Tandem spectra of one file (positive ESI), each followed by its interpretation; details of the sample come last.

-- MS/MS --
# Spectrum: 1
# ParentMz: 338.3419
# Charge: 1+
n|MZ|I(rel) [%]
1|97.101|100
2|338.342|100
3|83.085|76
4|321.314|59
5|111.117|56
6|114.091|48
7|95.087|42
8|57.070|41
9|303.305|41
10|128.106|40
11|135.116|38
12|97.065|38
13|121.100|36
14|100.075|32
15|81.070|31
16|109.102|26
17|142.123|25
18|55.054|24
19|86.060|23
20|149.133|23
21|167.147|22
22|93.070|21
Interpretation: Composition C22H44NO+; not identified further. Likely class: Fatty Acyls. Confidence 1.00. Retention time: 10.5 min.
Annotated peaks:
55.054 C4H7+
57.070 C4H9+
81.070 C6H9+
83.085 C6H11+
86.060 C4H8NO+
93.070 C7H9+
95.087 C7H11+
97.065 C6H9O+
97.101 C7H13+
100.075 C5H10NO+
109.102 C8H13+
111.117 C8H15+
114.091 C6H12NO+
128.106 C7H14NO+
135.116 C10H15+
142.123 C8H16NO+
149.133 C11H17+
303.305 C22H39+ (loss of H2O + NH3)
321.314 C22H41O+ (loss of NH3)
338.342 C22H44NO+ precursor

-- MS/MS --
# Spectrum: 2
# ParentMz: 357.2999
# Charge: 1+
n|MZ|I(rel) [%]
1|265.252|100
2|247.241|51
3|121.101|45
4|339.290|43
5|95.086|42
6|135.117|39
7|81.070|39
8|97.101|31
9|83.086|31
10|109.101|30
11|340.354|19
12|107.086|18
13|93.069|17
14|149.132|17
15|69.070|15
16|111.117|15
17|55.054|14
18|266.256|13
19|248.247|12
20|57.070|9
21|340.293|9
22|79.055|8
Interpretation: [M+H]+ of MG 18:1, C21H40O4; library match, given at the level the spectrum supports. Compound class: monoacylglycerol. Retention time: 9.9 min.
Annotated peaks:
55.054 C4H7+
57.070 C4H9+
69.070 C5H9+
79.055 C6H7+
81.070 C6H9+
83.086 C6H11+
93.069 C7H9+
95.086 C7H11+
97.101 C7H13+
107.086 C8H11+
109.101 C8H13+
111.117 C8H15+
121.101 C9H13+
135.117 C10H15+
149.132 C11H17+
247.241 C18H31+
265.252 C18H33O+ (loss of C3H8O3)
339.290 C21H39O3+ (loss of H2O)

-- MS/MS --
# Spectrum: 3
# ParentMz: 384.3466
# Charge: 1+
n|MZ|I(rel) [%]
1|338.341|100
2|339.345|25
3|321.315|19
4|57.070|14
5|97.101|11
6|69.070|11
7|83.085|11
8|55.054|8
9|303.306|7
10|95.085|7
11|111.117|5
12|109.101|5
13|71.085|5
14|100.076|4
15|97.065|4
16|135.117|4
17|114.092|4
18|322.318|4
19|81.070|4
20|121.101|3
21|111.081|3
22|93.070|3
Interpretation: C23H46NO3+; most likely C23H45NO3 as [M+H]+. No structure assigned. Likely class: Fatty Acyls. Confidence 0.95. Retention time: 11.0 min.
Annotated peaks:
55.054 C4H7+
57.070 C4H9+
69.070 C5H9+
71.085 C5H11+
83.085 C6H11+
95.085 C7H11+
97.065 C6H9O+
97.101 C7H13+
100.076 C5H10NO+
109.101 C8H13+
111.117 C8H15+
114.092 C6H12NO+
135.117 C10H15+
303.306 C22H39+ (loss of CH7NO3)
321.315 C22H41O+ (loss of CH5NO2)
338.341 C22H44NO+ (loss of CH2O2)

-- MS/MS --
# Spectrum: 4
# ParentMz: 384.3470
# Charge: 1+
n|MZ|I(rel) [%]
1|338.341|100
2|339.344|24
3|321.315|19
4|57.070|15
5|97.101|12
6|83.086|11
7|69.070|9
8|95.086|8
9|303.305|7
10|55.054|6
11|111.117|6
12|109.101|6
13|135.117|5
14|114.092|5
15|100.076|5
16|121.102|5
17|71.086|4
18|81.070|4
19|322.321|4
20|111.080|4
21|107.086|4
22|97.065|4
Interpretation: C23H46NO3+; most likely C23H45NO3 as [M+H]+. No structure assigned. Likely class: Fatty Acyls. Confidence 0.94. Retention time: 11.0 min.
Annotated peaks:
55.054 C4H7+
57.070 C4H9+
69.070 C5H9+
71.086 C5H11+
81.070 C6H9+
83.086 C6H11+
95.086 C7H11+
97.101 C7H13+
100.076 C5H10NO+
109.101 C8H13+
111.117 C8H15+
114.092 C6H12NO+
121.102 C9H13+
135.117 C10H15+
303.305 C22H39+ (loss of CH7NO3)
321.315 C22H41O+ (loss of CH5NO2)
338.341 C22H44NO+ (loss of CH2O2)

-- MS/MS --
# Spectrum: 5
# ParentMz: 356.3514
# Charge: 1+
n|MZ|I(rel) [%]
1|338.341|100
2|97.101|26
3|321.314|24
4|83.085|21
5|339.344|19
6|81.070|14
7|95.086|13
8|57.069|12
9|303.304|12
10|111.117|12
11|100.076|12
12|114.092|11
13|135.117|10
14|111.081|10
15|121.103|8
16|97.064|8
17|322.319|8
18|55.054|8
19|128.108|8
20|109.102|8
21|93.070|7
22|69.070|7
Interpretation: Composition C22H46NO2+; not identified further. Likely class: Fatty Acyls. Confidence 1.00. Retention time: 10.5 min.
Annotated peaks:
55.054 C4H7+
57.069 C4H9+
69.070 C5H9+
81.070 C6H9+
83.085 C6H11+
93.070 C7H9+
95.086 C7H11+
97.064 C6H9O+
97.101 C7H13+
100.076 C5H10NO+
109.102 C8H13+
111.081 C7H11O+
111.117 C8H15+
114.092 C6H12NO+
128.108 C7H14NO+
135.117 C10H15+
303.304 C22H39+ (loss of 2 H2O + NH3)
321.314 C22H41O+ (loss of H2O + NH3)
338.341 C22H44NO+ (loss of H2O)

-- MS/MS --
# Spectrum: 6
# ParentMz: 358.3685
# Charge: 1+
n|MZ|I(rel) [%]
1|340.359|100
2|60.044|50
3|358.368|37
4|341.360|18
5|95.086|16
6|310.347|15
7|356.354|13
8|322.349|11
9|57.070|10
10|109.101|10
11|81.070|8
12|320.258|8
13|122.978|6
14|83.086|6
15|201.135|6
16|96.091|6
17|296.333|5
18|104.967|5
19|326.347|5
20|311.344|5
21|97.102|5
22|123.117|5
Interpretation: C22H48NO2+; most likely C22H47NO2 as [M+H]+. No structure assigned. Confidence 0.95. Retention time: 9.7 min.
Annotated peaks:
57.070 C4H9+
60.044 C2H6NO+
81.070 C6H9+
83.086 C6H11+
95.086 C7H11+
109.101 C8H13+
123.117 C9H15+
296.333 C20H42N+ (loss of C2H6O2)
310.347 C21H44N+ (loss of CH4O2)
322.349 C22H44N+ (loss of 2 H2O)
340.359 C22H46NO+ (loss of H2O)
358.368 C22H48NO2+ precursor

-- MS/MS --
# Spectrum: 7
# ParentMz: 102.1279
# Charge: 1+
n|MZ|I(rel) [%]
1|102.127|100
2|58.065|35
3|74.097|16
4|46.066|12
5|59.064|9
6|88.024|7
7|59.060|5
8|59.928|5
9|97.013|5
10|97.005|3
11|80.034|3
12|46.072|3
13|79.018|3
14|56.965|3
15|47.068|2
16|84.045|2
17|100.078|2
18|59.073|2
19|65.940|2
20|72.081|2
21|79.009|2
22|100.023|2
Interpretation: C6H16N+; most likely C6H15N as [M+H]+. No structure assigned. Likely class: Organonitrogen compounds. Confidence 0.94. Retention time: 10.0 min.
Ranked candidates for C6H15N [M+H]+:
Triethylamine, CCN(CC)CC, p=0.51
not listed, p=0.49
Annotated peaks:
46.066 C2H8N+ (loss of C4H8)
58.065 C3H8N+ (loss of C3H8)
72.081 C4H10N+ (loss of C2H6)
74.097 C4H12N+ (loss of C2H4)
102.127 C6H16N+ precursor

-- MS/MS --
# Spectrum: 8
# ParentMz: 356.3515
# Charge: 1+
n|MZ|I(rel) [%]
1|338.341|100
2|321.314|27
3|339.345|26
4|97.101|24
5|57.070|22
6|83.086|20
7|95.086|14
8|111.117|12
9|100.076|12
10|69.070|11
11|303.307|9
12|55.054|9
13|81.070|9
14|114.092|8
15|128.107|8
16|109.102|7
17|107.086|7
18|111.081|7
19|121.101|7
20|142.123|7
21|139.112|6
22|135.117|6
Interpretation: C22H46NO2+; most likely C22H45NO2 as [M+H]+. No structure assigned. Likely class: Fatty Acyls. Confidence 0.87. Retention time: 10.5 min.
Annotated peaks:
55.054 C4H7+
57.070 C4H9+
69.070 C5H9+
81.070 C6H9+
83.086 C6H11+
95.086 C7H11+
97.101 C7H13+
100.076 C5H10NO+
107.086 C8H11+
109.102 C8H13+
111.081 C7H11O+
111.117 C8H15+
114.092 C6H12NO+
121.101 C9H13+
128.107 C7H14NO+
135.117 C10H15+
139.112 C9H15O+
142.123 C8H16NO+
321.314 C22H41O+ (loss of H2O + NH3)
338.341 C22H44NO+ (loss of H2O)

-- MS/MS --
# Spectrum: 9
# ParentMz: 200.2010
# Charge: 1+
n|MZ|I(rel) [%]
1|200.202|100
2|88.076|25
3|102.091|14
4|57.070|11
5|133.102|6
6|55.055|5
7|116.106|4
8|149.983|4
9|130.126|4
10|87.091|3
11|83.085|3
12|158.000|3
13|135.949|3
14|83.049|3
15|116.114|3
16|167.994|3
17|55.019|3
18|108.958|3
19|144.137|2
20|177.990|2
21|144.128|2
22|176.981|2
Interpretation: C12H26NO+; most likely C12H25NO as [M+H]+. No structure assigned. Confidence 0.91. Retention time: 9.3 min.
Ranked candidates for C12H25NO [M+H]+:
Dodecanamide, CCCCCCCCCCCC(N)=O, p=0.47
not listed, p=0.53
Annotated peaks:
55.019 C3H3O+
55.055 C4H7+
57.070 C4H9+
83.049 C5H7O+
83.085 C6H11+
88.076 C4H10NO+
102.091 C5H12NO+ (loss of C7H14)
200.202 C12H26NO+ precursor

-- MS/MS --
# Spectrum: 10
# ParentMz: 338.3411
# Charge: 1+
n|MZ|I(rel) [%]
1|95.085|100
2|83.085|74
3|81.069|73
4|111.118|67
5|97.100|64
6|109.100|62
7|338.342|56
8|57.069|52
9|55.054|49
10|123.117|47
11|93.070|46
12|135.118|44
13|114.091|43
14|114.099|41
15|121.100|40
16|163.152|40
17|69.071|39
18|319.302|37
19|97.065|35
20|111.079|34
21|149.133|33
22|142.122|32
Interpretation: Composition C22H44NO+; not identified further. Confidence 1.00. Retention time: 11.2 min.
Annotated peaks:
55.054 C4H7+
57.069 C4H9+
69.071 C5H9+
81.069 C6H9+
83.085 C6H11+
93.070 C7H9+
95.085 C7H11+
97.065 C6H9O+
111.118 C8H15+
114.091 C6H12NO+
123.117 C9H15+
135.118 C10H15+
142.122 C8H16NO+
149.133 C11H17+
338.342 C22H44NO+ precursor

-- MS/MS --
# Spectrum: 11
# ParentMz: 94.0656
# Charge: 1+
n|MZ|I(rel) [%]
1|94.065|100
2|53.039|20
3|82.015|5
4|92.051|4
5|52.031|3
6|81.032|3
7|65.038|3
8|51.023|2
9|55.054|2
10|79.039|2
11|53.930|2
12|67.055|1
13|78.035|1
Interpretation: Composition C6H8N+; not identified further. Likely class: Pyridines and derivatives. Confidence 1.00. Retention time: 10.5 min.
Annotated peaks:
51.023 C4H3+ (loss of C2H5N)
53.039 C4H5+ (loss of C2H3N)
55.054 C4H7+ (loss of C2HN)
65.038 C5H5+ (loss of CH3N)
67.055 C5H7+ (loss of HCN)
94.065 C6H8N+ precursor

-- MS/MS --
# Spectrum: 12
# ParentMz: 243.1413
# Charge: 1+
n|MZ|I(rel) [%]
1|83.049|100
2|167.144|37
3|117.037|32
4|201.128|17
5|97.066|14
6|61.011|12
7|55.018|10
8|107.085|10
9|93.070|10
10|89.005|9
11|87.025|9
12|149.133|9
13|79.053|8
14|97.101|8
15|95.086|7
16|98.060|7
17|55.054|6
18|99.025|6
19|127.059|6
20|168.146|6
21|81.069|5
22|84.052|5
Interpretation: C13H23O2S+; most likely C13H22O2S as [M+H]+. No structure assigned. Confidence 0.96. Retention time: 9.9 min.
Ranked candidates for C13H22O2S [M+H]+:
S-(3-oxoundec-4-enyl) ethanethioate, CCCCCCC=CC(=O)CCSC(C)=O, p=0.35
not listed, p=0.65
Annotated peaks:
55.018 C3H3O+
55.054 C4H7+
61.011 C2H5S+
79.053 C6H7+
81.069 C6H9+
83.049 C5H7O+
89.005 C3H5OS+
93.070 C7H9+
95.086 C7H11+
97.101 C7H13+
107.085 C8H11+
117.037 C5H9OS+
149.133 C11H17+ (loss of C2H6O2S)

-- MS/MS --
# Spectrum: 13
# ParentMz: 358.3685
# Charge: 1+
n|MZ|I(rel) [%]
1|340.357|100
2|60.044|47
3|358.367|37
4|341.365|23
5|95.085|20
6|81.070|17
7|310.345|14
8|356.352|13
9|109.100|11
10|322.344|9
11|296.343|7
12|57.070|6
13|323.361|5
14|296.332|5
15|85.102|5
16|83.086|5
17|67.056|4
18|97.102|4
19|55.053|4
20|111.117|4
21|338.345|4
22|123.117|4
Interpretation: C22H48NO2+; most likely C22H47NO2 as [M+H]+. No structure assigned. Confidence 0.96. Retention time: 9.7 min.
Annotated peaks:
57.070 C4H9+
60.044 C2H6NO+
81.070 C6H9+
83.086 C6H11+
85.102 C6H13+
95.085 C7H11+
97.102 C7H13+
109.100 C8H13+
296.332 C20H42N+ (loss of C2H6O2)
340.357 C22H46NO+ (loss of H2O)
358.367 C22H48NO2+ precursor

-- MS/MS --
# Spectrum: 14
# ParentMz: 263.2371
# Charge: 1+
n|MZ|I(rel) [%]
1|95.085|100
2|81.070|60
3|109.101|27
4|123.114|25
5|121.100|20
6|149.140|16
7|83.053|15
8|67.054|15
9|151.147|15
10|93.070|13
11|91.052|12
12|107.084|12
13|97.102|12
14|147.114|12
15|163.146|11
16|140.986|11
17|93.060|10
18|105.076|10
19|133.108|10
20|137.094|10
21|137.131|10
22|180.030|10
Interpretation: Composition C18H31O+; not identified further. Confidence 1.00. Retention time: 10.3 min.
Annotated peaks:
67.054 C5H7+
81.070 C6H9+
93.070 C7H9+
95.085 C7H11+
97.102 C7H13+
109.101 C8H13+

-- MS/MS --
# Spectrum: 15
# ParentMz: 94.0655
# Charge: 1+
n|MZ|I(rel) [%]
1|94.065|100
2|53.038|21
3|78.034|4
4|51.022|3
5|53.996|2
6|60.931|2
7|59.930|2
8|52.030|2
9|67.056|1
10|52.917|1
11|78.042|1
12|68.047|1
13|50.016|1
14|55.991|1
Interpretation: Composition C6H8N+; not identified further. Likely class: Pyridines and derivatives. Confidence 1.00. Retention time: 10.7 min.
Annotated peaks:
51.022 C4H3+ (loss of C2H5N)
53.038 C4H5+ (loss of C2H3N)
78.034 C5H4N+ (loss of CH4)
94.065 C6H8N+ precursor

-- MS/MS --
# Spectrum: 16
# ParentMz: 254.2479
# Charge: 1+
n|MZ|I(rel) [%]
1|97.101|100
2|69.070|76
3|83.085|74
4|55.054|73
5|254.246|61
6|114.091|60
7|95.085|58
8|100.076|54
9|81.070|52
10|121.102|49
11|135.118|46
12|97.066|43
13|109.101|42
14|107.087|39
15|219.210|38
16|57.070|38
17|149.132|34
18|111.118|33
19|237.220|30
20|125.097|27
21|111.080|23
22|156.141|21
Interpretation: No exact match. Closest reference: FA 18:1 amide ([M+H]+ 282.2791), shifted by -28.0313 (-C2H4). Likely C16H31NO, observed as [M+H]+. Suggests C2H4 fewer (chain two carbons shorter). The link is tentative. Retention time: 10.1 min.
Annotated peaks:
55.054 C4H7+
57.070 C4H9+
69.070 C5H9+
81.070 C6H9+
83.085 C6H11+
95.085 C7H11+
97.066 C6H9O+
97.101 C7H13+
100.076 C5H10NO+
109.101 C8H13+
111.080 C7H11O+
111.118 C8H15+
114.091 C6H12NO+
121.102 C9H13+
125.097 C8H13O+
219.210 C16H27+ (loss of H2O + NH3)
254.246 C16H32NO+ precursor

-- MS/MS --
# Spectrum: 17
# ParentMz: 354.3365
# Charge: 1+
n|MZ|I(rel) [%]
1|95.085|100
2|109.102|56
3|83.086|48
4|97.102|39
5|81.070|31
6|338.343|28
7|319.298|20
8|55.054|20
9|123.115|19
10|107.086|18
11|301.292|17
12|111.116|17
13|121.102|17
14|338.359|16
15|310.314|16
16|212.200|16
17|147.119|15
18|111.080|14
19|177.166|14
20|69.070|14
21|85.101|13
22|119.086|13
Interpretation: Composition C22H44NO2+; not identified further. Confidence 0.92. Retention time: 10.7 min.
Annotated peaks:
55.054 C4H7+
69.070 C5H9+
81.070 C6H9+
83.086 C6H11+
85.101 C6H13+
95.085 C7H11+
97.102 C7H13+
107.086 C8H11+
109.102 C8H13+
111.080 C7H11O+
111.116 C8H15+
119.086 C9H11+
319.298 C22H39O+ (loss of H2O + NH3)

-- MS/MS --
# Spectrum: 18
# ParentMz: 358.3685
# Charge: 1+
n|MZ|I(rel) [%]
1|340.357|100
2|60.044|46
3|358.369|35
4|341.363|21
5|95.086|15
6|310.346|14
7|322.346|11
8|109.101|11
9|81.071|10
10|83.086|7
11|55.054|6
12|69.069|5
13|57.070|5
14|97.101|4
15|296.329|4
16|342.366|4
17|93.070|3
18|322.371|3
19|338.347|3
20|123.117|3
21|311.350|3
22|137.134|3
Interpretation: C22H48NO2+; most likely C22H47NO2 as [M+H]+. No structure assigned. Confidence 0.98. Retention time: 9.5 min.
Annotated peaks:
55.054 C4H7+
57.070 C4H9+
60.044 C2H6NO+
69.069 C5H9+
81.071 C6H9+
83.086 C6H11+
95.086 C7H11+
97.101 C7H13+
109.101 C8H13+
310.346 C21H44N+ (loss of CH4O2)
322.346 C22H44N+ (loss of 2 H2O)
340.357 C22H46NO+ (loss of H2O)
358.369 C22H48NO2+ precursor

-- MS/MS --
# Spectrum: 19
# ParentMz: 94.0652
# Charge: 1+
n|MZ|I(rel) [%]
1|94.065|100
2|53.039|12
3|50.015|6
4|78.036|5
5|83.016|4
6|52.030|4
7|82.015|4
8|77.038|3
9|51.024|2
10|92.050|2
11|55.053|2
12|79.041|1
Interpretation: Composition C6H8N+; not identified further. Confidence 1.00. Retention time: 10.0 min.
Annotated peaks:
50.015 C4H2+•
51.024 C4H3+ (loss of C2H5N)
53.039 C4H5+ (loss of C2H3N)
55.053 C4H7+ (loss of C2HN)
77.038 C6H5+ (loss of NH3)
94.065 C6H8N+ precursor

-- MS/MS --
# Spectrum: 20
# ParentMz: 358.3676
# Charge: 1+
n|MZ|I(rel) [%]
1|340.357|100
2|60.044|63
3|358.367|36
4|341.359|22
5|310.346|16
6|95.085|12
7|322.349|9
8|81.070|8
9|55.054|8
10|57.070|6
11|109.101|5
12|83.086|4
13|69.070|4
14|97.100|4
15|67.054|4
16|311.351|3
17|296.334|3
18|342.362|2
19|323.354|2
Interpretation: C22H48NO2+; most likely C22H47NO2 as [M+H]+. No structure assigned. Confidence 0.99. Retention time: 9.5 min.
Annotated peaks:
55.054 C4H7+
57.070 C4H9+
60.044 C2H6NO+
81.070 C6H9+
83.086 C6H11+
95.085 C7H11+
109.101 C8H13+
310.346 C21H44N+ (loss of CH4O2)
340.357 C22H46NO+ (loss of H2O)
358.367 C22H48NO2+ precursor

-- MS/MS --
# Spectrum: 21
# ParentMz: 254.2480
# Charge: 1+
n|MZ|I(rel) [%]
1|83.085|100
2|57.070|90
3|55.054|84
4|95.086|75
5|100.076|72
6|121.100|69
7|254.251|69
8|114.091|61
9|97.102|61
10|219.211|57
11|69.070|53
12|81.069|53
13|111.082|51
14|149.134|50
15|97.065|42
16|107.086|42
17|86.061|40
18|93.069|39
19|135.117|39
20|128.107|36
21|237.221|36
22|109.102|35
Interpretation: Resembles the [M+H]+ spectrum of FA 18:1 amide (m/z 282.2791); the precursor differs by -C2H4. So [M+H]+ of C16H31NO. Likely change: C2H4 fewer (chain two carbons shorter). The formula is firmer than the structure. Retention time: 10.1 min.
Annotated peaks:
55.054 C4H7+
57.070 C4H9+
69.070 C5H9+
81.069 C6H9+
83.085 C6H11+
86.061 C4H8NO+
95.086 C7H11+
97.065 C6H9O+
97.102 C7H13+
100.076 C5H10NO+
107.086 C8H11+
114.091 C6H12NO+
121.100 C9H13+
128.107 C7H14NO+
135.117 C10H15+
219.211 C16H27+ (loss of H2O + NH3)
237.221 C16H29O+ (loss of NH3)
254.251 C16H32NO+ precursor

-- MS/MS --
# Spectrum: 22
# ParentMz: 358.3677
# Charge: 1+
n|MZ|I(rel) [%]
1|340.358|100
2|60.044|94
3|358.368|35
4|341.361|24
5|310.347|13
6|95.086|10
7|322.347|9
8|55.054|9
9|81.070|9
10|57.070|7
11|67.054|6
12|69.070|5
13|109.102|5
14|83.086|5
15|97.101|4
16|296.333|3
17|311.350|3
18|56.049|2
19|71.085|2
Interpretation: C22H48NO2+; most likely C22H47NO2 as [M+H]+. No structure assigned. Confidence 0.99. Retention time: 9.5 min.
Annotated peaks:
55.054 C4H7+
57.070 C4H9+
60.044 C2H6NO+
67.054 C5H7+
69.070 C5H9+
81.070 C6H9+
83.086 C6H11+
95.086 C7H11+
97.101 C7H13+
109.102 C8H13+
310.347 C21H44N+ (loss of CH4O2)
322.347 C22H44N+ (loss of 2 H2O)
340.358 C22H46NO+ (loss of H2O)
358.368 C22H48NO2+ precursor

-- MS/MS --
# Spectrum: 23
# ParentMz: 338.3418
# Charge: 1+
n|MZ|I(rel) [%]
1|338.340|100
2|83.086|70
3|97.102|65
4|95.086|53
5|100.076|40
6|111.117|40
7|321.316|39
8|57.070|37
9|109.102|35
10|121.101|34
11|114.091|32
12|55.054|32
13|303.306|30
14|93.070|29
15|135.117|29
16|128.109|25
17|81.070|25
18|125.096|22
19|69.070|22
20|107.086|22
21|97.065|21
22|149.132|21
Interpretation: Composition C22H44NO+; not identified further. Likely class: Fatty Acyls. Confidence 1.00. Retention time: 11.0 min.
Annotated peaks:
55.054 C4H7+
57.070 C4H9+
69.070 C5H9+
81.070 C6H9+
83.086 C6H11+
93.070 C7H9+
95.086 C7H11+
97.065 C6H9O+
97.102 C7H13+
100.076 C5H10NO+
107.086 C8H11+
109.102 C8H13+
111.117 C8H15+
114.091 C6H12NO+
121.101 C9H13+
125.096 C8H13O+
135.117 C10H15+
149.132 C11H17+
303.306 C22H39+ (loss of H2O + NH3)
321.316 C22H41O+ (loss of NH3)
338.340 C22H44NO+ precursor

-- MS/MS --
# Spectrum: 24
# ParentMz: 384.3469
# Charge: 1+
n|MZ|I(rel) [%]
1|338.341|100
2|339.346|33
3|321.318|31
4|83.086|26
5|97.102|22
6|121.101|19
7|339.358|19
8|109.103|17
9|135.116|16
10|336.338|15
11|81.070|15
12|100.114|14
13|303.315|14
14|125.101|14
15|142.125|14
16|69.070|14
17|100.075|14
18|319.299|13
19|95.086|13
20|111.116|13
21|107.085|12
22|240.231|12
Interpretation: Composition C23H46NO3+; not identified further. Confidence 0.99. Retention time: 10.8 min.
Annotated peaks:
69.070 C5H9+
81.070 C6H9+
83.086 C6H11+
95.086 C7H11+
97.102 C7H13+
100.075 C5H10NO+
107.085 C8H11+
111.116 C8H15+
121.101 C9H13+
135.116 C10H15+
240.231 C15H30NO+
319.299 C22H39O+ (loss of CH7NO2)
338.341 C22H44NO+ (loss of CH2O2)

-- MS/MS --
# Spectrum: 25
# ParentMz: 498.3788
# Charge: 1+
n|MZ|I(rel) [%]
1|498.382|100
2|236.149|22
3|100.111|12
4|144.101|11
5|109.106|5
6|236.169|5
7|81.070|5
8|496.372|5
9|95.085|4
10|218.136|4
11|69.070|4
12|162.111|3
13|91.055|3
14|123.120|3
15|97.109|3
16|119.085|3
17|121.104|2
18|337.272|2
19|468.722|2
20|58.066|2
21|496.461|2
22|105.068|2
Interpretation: Level 3: LDGTS 18:2 | C28H51NO6 | [M+H]+. The chain is known only by its carbons and double bonds. Retention time: 9.1 min.
Annotated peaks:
69.070 C5H9+
81.070 C6H9+
91.055 C7H7+
95.085 C7H11+
100.111 C6H14N+
119.085 C9H11+
144.101 C7H14NO2+
236.149 C10H22NO5+
498.382 C28H52NO6+ precursor

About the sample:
Organism: Dictyotales
MS platform: UHPLC-ESI-MS qTof
Preparation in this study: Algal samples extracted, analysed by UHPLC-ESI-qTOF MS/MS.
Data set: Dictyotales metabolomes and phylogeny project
